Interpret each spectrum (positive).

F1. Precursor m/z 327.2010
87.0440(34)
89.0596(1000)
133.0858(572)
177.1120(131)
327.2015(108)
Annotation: Peaks explained: 177.1120 C8H17O4+, 89.0596 C4H9O2+. Ion formula C14H31O8+; adduct and structure open. Likely class: Organooxygen compounds. It comes off at 2.1 min.

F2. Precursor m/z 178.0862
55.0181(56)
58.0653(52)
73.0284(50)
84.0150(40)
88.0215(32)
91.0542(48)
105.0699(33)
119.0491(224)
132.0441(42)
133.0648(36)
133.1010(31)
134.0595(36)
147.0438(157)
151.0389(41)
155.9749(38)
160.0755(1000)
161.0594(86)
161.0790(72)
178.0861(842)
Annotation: Peaks explained: 160.0755 C10H10NO+, 147.0438 C9H7O2+, 119.0491 C8H7O+. Ion formula C10H12NO2+; adduct and structure open. It comes off at 2.1 min.

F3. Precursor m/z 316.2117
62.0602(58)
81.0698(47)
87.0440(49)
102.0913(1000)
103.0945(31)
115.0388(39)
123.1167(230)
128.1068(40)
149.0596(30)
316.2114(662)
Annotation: C16H30NO5+; most likely C16H29NO5 as [M+H]+. No structure assigned. Likely class: Fatty Acyls. It comes off at 2.1 min.
Structure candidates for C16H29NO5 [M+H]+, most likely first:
- COC(=O)CCC(=O)OCCN1C(C)(C)CC(O)CC1(C)C 11%
- CC1(C)CC(OC(=O)CCCC(=O)O)CC(C)(C)N1CCO (in silico) 3%
- COC(=O)CCC(=O)OC1CC(C)(C)N(CCO)C(C)(C)C1 (in silico) 3%
- something else 83%

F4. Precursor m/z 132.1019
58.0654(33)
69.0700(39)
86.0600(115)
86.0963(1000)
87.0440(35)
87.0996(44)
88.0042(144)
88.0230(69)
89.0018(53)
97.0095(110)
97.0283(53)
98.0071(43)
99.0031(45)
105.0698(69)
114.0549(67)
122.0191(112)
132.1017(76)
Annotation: C6H14NO2+; most likely C6H13NO2 as [M+H]+. No structure assigned. Likely class: Carboxylic acids and derivatives. It comes off at 2.1 min.
Structure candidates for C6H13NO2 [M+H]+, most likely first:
- Leucine, CC(C)CC(N)C(=O)O 6%
- Isoleucine, CCC(C)C(N)C(=O)O 6%
- Norleucine, CCCCC(N)C(=O)O 4%
- something else 84%

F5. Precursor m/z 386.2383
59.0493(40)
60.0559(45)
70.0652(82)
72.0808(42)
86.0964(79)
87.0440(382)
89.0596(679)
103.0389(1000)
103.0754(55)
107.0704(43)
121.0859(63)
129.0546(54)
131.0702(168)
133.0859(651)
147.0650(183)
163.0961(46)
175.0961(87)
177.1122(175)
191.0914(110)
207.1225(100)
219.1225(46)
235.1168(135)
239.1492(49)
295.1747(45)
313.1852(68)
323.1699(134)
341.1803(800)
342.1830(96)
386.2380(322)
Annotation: Fragments: 341.1803 C14H29O9+, 103.0389 C4H7O3+, 89.0596 C4H9O2+. C16H36NO9+; most likely C16H32O9 as [M+NH4]+. No structure assigned. It comes off at 2.2 min.
Structure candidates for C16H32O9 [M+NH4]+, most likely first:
- CCOC(=O)COCCOCCOCCOCCOCCOCCO 14%
- something else 86%

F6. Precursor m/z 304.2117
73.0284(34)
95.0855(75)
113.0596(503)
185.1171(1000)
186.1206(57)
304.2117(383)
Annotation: Fragments: 185.1171 C10H17O3+, 113.0596 C6H9O2+, 95.0855 C7H11+. Tentative composition C15H30NO5+. It comes off at 2.2 min.

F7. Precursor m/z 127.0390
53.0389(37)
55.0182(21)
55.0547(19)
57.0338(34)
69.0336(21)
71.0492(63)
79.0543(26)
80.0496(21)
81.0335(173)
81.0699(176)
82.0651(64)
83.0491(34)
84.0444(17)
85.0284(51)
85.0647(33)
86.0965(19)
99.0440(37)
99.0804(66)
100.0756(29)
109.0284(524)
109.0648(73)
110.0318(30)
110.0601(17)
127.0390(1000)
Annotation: Main product ions: 109.0284 C6H5O2+, 81.0335 C5H5O+, 71.0492 C4H7O+. Ion formula C6H7O3+; adduct and structure open. It comes off at 2.2 min.

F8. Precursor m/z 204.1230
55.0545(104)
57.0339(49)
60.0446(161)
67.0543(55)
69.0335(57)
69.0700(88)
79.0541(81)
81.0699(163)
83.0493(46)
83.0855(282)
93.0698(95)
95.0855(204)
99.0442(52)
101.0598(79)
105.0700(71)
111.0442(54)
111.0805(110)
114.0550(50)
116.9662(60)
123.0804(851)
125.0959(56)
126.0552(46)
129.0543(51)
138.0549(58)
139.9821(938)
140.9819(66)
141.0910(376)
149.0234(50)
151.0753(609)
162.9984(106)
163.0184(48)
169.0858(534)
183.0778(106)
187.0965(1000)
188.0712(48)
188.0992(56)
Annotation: Main product ions: 187.0965 C9H15O4+, 151.0753 C9H11O2+, 123.0804 C8H11O+. C9H18NO4+; most likely C9H14O4 as [M+NH4]+. No structure assigned. It comes off at 2.2 min.

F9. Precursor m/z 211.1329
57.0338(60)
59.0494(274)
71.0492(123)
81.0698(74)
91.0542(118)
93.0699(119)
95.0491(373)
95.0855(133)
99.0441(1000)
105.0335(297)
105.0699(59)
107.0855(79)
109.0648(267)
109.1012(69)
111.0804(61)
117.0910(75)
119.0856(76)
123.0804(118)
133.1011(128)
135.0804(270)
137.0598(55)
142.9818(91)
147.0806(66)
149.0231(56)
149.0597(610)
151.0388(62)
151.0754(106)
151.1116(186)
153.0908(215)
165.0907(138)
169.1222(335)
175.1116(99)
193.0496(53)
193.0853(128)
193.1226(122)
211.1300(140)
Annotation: Assigned ions: 169.1222 C10H17O2+, 149.0597 C9H9O2+, 99.0441 C5H7O2+, 95.0491 C6H7O+. Ion formula C12H19O3+; adduct and structure open. It comes off at 2.2 min.

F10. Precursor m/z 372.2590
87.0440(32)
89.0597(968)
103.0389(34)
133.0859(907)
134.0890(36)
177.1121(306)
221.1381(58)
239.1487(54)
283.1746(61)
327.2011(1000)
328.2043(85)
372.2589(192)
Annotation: Main product ions: 327.2011 C14H31O8+, 89.0597 C4H9O2+. C16H38NO8+; most likely C16H34O8 as [M+NH4]+. No structure assigned. Likely class: Organooxygen compounds. It comes off at 2.2 min.
Structure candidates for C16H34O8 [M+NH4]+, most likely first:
- CCOCCOCCOCCOCCOCCOCCOCCO 20%
- something else 80%

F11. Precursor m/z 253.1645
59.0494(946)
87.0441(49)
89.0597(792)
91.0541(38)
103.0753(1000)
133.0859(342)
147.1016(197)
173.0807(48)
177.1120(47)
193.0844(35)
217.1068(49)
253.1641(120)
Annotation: Main product ions: 173.0807 C8H13O4+, 147.1016 C7H15O3+, 103.0753 C5H11O2+, 89.0597 C4H9O2+, 87.0441 C4H7O2+, 59.0494 C3H7O+. 2,5,8,11,14-Pentaoxahexadecan-16-ol, COCCOCCOCCOCCOCCO; C11H24O6, [M+H]+. No standard was run. Likely class: Organooxygen compounds. It comes off at 2.2 min.
Structure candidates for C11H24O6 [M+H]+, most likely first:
- 2,5,8,11,14-Pentaoxahexadecan-16-ol, COCCOCCOCCOCCOCCO 91%
- something else 9%

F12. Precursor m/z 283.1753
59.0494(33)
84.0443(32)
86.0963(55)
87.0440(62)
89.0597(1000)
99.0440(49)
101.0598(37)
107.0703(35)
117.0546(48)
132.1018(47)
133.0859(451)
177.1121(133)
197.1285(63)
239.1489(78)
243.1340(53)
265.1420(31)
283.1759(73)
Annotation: Fragments: 239.1489 C10H23O6+, 177.1121 C8H17O4+, 89.0597 C4H9O2+. Formula C12H26O7, ion [M+H]+. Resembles Hexaethylene glycol (OCCOCCOCCOCCOCCOCCO) but not peak for peak; possibly an isomer. It comes off at 2.2 min.

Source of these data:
Source given for the study: built environment
Acquired on: Q Exactive
Setting: research building
Surface location: elevatorFloor
Extract: 50% ethanol
Material: linoleum surface swab
Method: C18 positive ESI Q Exactive Plus
Study: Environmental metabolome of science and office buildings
